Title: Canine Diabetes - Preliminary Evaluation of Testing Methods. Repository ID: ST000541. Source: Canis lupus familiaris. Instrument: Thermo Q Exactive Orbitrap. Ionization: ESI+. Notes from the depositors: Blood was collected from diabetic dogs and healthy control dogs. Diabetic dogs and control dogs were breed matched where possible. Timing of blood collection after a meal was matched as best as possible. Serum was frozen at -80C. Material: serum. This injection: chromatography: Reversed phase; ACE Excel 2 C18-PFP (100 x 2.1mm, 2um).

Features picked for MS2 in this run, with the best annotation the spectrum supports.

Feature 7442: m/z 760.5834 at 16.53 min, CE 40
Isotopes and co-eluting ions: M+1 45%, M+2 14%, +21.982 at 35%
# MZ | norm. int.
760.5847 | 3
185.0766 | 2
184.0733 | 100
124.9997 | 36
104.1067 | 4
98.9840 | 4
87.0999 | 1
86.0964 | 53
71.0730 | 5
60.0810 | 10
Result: [M+H]+ of PC 34:1, C42H82NO8P (rule-based lipid annotation).
Peak formulas, by exact mass: 760.5847 precursor; 184.0733 C5H15NO4P+; 124.9997 C2H6O4P+; 98.9840 H4O4P+; 86.0964 C5H12N+; 60.0810 C3H10N+

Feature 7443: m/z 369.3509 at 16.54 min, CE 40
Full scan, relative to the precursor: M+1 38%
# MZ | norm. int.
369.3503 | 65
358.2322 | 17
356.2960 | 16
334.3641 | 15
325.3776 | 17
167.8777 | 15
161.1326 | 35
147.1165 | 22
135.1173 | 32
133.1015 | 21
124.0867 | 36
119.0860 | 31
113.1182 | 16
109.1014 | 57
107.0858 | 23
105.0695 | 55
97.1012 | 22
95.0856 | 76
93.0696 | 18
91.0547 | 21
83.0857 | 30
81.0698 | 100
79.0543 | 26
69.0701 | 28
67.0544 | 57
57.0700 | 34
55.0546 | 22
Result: Ion formula C27H45+; adduct and structure open.
Peak formulas, by exact mass: 369.3503 precursor; 161.1326 C12H17+; 147.1165 C11H15+; 135.1173 C10H15+; 133.1015 C10H13+; 119.0860 C9H11+; 109.1014 C8H13+; 107.0858 C8H11+; 105.0695 C8H9+; 97.1012 C7H13+; 95.0856 C7H11+; 93.0696 C7H9+; 91.0547 C7H7+; 83.0857 C6H11+; 81.0698 C6H9+; 79.0543 C6H7+; 69.0701 C5H9+; 67.0544 C5H7+; 57.0700 C4H9+; 55.0546 C4H7+
Structure candidates, most likely first: Cholestan-3-One, CC(C)CCCC(C)C1CCC2C3CCC4CC(=O)CCC4(C)C3CCC12C as [M+H-H2O]+ 0.18; 5-beta-cholestan-3-beta,6-beta-diol, CC(C)CCCC(C)C1CCC2C3CC(O)C4CC(O)CCC4(C)C3CCC12C as [M+H-2H2O]+ 0.07; 5beta-cholestane-3alpha,7alpha-diol, CC(C)CCCC(C)C1CCC2C3C(O)CC4CC(O)CCC4(C)C3CCC12C as [M+H-2H2O]+ 0.06; 5alpha-Hydroxycholesterol, CC(C)CCCC(C)C1CCC2C3CCC4(O)CC(O)CCC4(C)C3CCC12C as [M+H-2H2O]+ 0.06; CC(C)CCCC(C)C1CCC2C3CCC4CC(O)CC(O)C4(C)C3CCC12C as [M+H-2H2O]+ 0.05; not listed 0.58

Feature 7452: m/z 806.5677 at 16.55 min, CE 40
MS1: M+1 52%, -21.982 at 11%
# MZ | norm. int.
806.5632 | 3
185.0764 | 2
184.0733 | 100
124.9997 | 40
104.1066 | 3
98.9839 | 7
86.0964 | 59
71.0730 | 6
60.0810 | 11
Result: Level 3: PC 38:6 | C46H80NO8P | [M+H]+.
Peak formulas, by exact mass: 806.5632 precursor; 184.0733 C5H15NO4P+; 124.9997 C2H6O4P+; 98.9839 H4O4P+; 86.0964 C5H12N+; 60.0810 C3H10N+

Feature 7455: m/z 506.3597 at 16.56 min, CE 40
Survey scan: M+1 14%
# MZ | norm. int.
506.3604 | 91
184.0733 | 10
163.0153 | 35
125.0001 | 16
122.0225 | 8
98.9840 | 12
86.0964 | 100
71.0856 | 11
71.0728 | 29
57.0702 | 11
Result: Ion formula C26H53NO6P+; adduct and structure open.
Peak formulas, by exact mass: 506.3604 precursor; 184.0733 C5H15NO4P+; 163.0153 C5H8O4P+; 125.0001 C2H6O4P+; 98.9840 H4O4P+; 86.0964 C5H12N+; 71.0856 C5H11+; 57.0702 C4H9+

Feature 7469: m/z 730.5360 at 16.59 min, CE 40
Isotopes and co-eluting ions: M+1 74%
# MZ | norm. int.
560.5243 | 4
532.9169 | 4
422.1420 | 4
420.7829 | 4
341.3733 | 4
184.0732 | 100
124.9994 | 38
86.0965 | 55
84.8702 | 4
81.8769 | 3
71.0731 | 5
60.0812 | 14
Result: PC 32:2, C40H76NO8P, [M+H]+; phosphatidylcholine by its class-specific fragments. Only the total of carbons and double bonds is known.
Peak formulas, by exact mass: 560.5243 C33H70NO5+; 184.0732 C5H15NO4P+; 124.9994 C2H6O4P+; 86.0965 C5H12N+; 60.0812 C3H10N+

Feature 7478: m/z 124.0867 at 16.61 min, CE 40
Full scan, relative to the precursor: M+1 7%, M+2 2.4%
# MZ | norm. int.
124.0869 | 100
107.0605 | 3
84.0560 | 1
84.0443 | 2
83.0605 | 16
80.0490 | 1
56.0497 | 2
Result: Ion formula C6H10N3+; adduct and structure open.
Peak formulas, by exact mass: 124.0869 precursor; 107.0605 C6H7N2+ (loss of NH3); 83.0605 C4H7N2+ (loss of C2H3N); 56.0497 C3H6N+ (loss of C3H4N2)

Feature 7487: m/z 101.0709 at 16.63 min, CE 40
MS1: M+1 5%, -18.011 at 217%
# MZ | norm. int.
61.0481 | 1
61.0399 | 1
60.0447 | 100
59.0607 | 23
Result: Ion formula C4H9N2O+; adduct and structure open.
Peak formulas, by exact mass: 60.0447 C2H6NO+ (loss of C2H3N); 59.0607 C2H7N2+ (loss of C2H2O)

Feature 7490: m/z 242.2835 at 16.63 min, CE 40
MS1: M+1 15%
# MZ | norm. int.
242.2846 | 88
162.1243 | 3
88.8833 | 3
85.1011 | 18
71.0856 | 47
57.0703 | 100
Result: Ion formula C16H36N+; adduct and structure open.
Peak formulas, by exact mass: 242.2846 precursor; 85.1011 C6H13+; 71.0856 C5H11+; 57.0703 C4H9+

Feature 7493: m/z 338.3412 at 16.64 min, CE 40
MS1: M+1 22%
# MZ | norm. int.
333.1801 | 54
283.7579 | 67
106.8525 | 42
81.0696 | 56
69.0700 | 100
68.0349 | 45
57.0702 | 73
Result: Ion formula C22H44NO+; adduct and structure open.
Peak formulas, by exact mass: 81.0696 C6H9+; 69.0700 C5H9+; 57.0702 C4H9+

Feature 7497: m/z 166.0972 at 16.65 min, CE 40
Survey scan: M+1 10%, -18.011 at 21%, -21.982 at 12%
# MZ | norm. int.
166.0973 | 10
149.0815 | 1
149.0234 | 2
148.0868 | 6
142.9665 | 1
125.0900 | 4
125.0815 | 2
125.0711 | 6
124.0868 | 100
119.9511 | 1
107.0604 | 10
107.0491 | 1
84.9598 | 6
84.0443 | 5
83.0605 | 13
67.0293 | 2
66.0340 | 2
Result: Likely formula C8H11N3O ([M+H]+, ion C8H12N3O+).
Peak formulas, by exact mass: 166.0973 precursor; 148.0868 C8H10N3+ (loss of H2O); 125.0711 C6H9N2O+ (loss of C2H3N); 124.0868 C6H10N3+ (loss of C2H2O); 107.0604 C6H7N2+ (loss of C2H5NO); 84.0443 C4H6NO+ (loss of C4H6N2); 83.0605 C4H7N2+ (loss of C4H5NO)

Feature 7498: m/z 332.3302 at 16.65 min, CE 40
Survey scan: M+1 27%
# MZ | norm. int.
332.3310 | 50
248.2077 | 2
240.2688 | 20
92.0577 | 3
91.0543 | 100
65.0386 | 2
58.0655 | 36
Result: Ion formula C23H42N+; adduct and structure open.
Peak formulas, by exact mass: 332.3310 precursor; 240.2688 C16H34N+ (loss of C7H8); 91.0543 C7H7+; 58.0655 C3H8N+

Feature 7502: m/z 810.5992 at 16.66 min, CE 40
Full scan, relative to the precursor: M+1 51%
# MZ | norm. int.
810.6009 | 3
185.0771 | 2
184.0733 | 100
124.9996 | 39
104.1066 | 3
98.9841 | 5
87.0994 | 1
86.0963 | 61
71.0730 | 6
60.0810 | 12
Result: phosphatidylcholine; PC 38:4; C46H84NO8P; [M+H]+.
Peak formulas, by exact mass: 810.6009 precursor; 184.0733 C5H15NO4P+; 124.9996 C2H6O4P+; 98.9841 H4O4P+; 86.0963 C5H12N+; 60.0810 C3H10N+

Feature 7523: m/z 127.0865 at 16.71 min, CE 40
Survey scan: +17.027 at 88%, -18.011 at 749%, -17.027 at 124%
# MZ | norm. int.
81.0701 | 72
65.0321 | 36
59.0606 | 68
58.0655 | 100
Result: Ion formula C6H11N2O+; adduct and structure open.
Peak formulas, by exact mass: 59.0606 C2H7N2+ (loss of C4H4O); 58.0655 C3H8N+ (loss of C3H3NO)

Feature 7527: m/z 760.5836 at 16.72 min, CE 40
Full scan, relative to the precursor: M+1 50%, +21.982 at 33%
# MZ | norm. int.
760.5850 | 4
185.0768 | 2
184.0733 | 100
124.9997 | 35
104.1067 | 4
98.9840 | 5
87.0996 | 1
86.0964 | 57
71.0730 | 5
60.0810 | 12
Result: Fragments are those of a phosphatidylcholine. Mass fits PC 34:1, C42H82NO8P, as [M+H]+.
Peak formulas, by exact mass: 760.5850 precursor; 184.0733 C5H15NO4P+; 124.9997 C2H6O4P+; 98.9840 H4O4P+; 86.0964 C5H12N+; 60.0810 C3H10N+

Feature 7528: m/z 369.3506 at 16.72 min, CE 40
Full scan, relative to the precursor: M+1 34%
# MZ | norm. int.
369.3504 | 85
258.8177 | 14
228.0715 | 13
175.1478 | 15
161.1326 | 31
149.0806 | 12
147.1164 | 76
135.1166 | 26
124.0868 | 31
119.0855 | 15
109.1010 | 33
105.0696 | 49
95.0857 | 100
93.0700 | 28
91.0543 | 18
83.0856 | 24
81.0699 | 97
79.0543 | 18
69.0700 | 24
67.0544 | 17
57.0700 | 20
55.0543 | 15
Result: Ion formula C27H45+; adduct and structure open.
Peak formulas, by exact mass: 369.3504 precursor; 175.1478 C13H19+; 161.1326 C12H17+; 147.1164 C11H15+; 135.1166 C10H15+; 119.0855 C9H11+; 109.1010 C8H13+; 105.0696 C8H9+; 95.0857 C7H11+; 93.0700 C7H9+; 91.0543 C7H7+; 83.0856 C6H11+; 81.0699 C6H9+; 79.0543 C6H7+; 69.0700 C5H9+; 67.0544 C5H7+; 57.0700 C4H9+; 55.0543 C4H7+
Structure candidates, most likely first: Cholestan-3-One, CC(C)CCCC(C)C1CCC2C3CCC4CC(=O)CCC4(C)C3CCC12C as [M+H-H2O]+ 0.18; 5-beta-cholestan-3-beta,6-beta-diol, CC(C)CCCC(C)C1CCC2C3CC(O)C4CC(O)CCC4(C)C3CCC12C as [M+H-2H2O]+ 0.07; 5beta-cholestane-3alpha,7alpha-diol, CC(C)CCCC(C)C1CCC2C3C(O)CC4CC(O)CCC4(C)C3CCC12C as [M+H-2H2O]+ 0.06; 5alpha-Hydroxycholesterol, CC(C)CCCC(C)C1CCC2C3CCC4(O)CC(O)CCC4(C)C3CCC12C as [M+H-2H2O]+ 0.06; CC(C)CCCC(C)C1CCC2C3CCC4CC(O)CC(O)C4(C)C3CCC12C as [M+H-2H2O]+ 0.05; not listed 0.58

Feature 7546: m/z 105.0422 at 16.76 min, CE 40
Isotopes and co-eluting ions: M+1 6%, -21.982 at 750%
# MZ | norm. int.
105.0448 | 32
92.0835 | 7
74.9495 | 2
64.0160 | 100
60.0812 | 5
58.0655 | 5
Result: Ion formula C4H6N2Na+; adduct and structure open. Another ion of the same compound would help confirm this.
Peak formulas, by exact mass: 64.0160 C2H3NNa+ (loss of C2H3N)

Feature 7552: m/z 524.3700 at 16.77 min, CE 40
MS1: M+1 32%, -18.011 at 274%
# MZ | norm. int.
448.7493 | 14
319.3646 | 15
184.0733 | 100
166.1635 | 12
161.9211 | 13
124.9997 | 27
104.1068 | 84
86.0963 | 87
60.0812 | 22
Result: lysophosphatidylcholine; LPC 18:0; C26H54NO7P; [M+H]+.
Peak formulas, by exact mass: 184.0733 C5H15NO4P+; 124.9997 C2H6O4P+; 104.1068 C5H14NO+; 86.0963 C5H12N+; 60.0812 C3H10N+

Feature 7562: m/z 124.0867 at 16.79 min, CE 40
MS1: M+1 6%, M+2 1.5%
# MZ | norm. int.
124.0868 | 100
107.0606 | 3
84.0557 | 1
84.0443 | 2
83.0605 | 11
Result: Ion formula C6H10N3+; adduct and structure open.
Peak formulas, by exact mass: 124.0868 precursor; 107.0606 C6H7N2+ (loss of NH3); 84.0557 C3H6N3+ (loss of C3H4); 83.0605 C4H7N2+ (loss of C2H3N)
